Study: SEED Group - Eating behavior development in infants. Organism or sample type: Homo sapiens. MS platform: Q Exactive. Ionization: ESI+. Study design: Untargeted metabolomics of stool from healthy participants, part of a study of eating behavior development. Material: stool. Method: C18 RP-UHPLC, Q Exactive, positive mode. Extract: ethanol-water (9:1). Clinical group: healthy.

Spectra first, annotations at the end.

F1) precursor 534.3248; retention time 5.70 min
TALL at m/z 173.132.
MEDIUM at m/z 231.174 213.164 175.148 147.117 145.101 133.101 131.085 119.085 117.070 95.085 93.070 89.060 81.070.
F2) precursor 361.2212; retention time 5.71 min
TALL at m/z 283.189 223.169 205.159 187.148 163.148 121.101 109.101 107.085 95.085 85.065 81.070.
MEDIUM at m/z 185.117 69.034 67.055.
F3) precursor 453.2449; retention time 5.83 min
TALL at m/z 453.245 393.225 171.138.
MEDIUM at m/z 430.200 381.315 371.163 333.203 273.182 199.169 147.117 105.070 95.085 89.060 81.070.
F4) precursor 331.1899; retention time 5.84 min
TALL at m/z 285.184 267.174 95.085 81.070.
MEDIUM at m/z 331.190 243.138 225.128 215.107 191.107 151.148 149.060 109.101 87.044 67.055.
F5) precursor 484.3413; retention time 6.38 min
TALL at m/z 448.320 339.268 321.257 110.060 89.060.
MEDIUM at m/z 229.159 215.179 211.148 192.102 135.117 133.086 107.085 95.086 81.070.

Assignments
F1 (534.3248): C26H48NO10+; most likely C26H44O10 as [M+NH4]+. No structure assigned. Estimated probability 0.78.
Peak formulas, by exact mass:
- 81.070 C6H9+
- 89.060 C4H9O2+
- 93.070 C7H9+
- 95.085 C7H11+
- 117.070 C9H9+
- 119.085 C9H11+
- 131.085 C10H11+
- 145.101 C11H13+
- 147.117 C11H15+
- 173.132 C13H17+
- 175.148 C13H19+
- 213.164 C16H21+
- 231.174 C16H23O+
F2 (361.2212): C18H33O7+; most likely C18H32O7 as [M+H]+. No structure assigned. This ion alone may not settle the call.
Peak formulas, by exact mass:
- 67.055 C5H7+
- 69.034 C4H5O+
- 81.070 C6H9+
- 85.065 C5H9O+
- 95.085 C7H11+
- 107.085 C8H11+
- 109.101 C8H13+
- 121.101 C9H13+
- 163.148 C12H19+
- 185.117 C10H17O3+
- 187.148 C14H19+
- 223.169 C14H23O2+
- 283.189 C16H27O4+ loss of C2H6O3
F3 (453.2449): Ion formula C22H38NaO8+; adduct and structure open. This ion alone may not settle the call.
Peak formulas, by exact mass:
- 81.070 C6H9+
- 89.060 C4H9O2+
- 95.085 C7H11+
- 105.070 C8H9+
- 147.117 C11H15+
- 171.138 C10H19O2+
- 199.169 C12H23O2+
- 273.182 C16H26NaO2+
- 333.203 C18H30NaO4+
- 393.225 C20H34NaO6+ loss of C2H4O2
- 453.245 C22H38NaO8+ (precursor)
F4 (331.1899): Ion formula C20H27O4+; adduct and structure open. Estimated probability 1.00.
Peak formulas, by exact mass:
- 67.055 C5H7+
- 81.070 C6H9+
- 87.044 C4H7O2+
- 95.085 C7H11+
- 109.101 C8H13+
- 149.060 C9H9O2+
- 151.148 C11H19+
- 191.107 C12H15O2+
- 215.107 C14H15O2+
- 225.128 C16H17O+
- 243.138 C16H19O2+ loss of C4H8O2
- 267.174 C19H23O+ loss of CH2O2 + H2O
- 285.184 C19H25O2+ loss of CH2O2
- 331.190 C20H27O4+ (precursor)
F5 (484.3413): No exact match. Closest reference: Phe-DCA, CC(CCC(=O)NC(Cc1ccccc1)C(=O)O)C1CCC2C3CCC4CC(O)CCC4(C)C3CC(O)C12C ([M+H]+ 540.3684), shifted by -56.0262 (-C3H4O). (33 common, 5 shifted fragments) Likely C30H45NO4, observed as [M+H]+. The scaffold is a hypothesis.
Peak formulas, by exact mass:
- 81.070 C6H9+
- 95.086 C7H11+
- 107.085 C8H11+
- 110.060 C6H8NO+
- 135.117 C10H15+
- 192.102 C11H14NO2+
- 211.148 C16H19+
- 215.179 C16H23+
- 229.159 C16H21O+
- 321.257 C24H33+
- 339.268 C24H35O+
- 448.320 C30H42NO2+ loss of 2 H2O
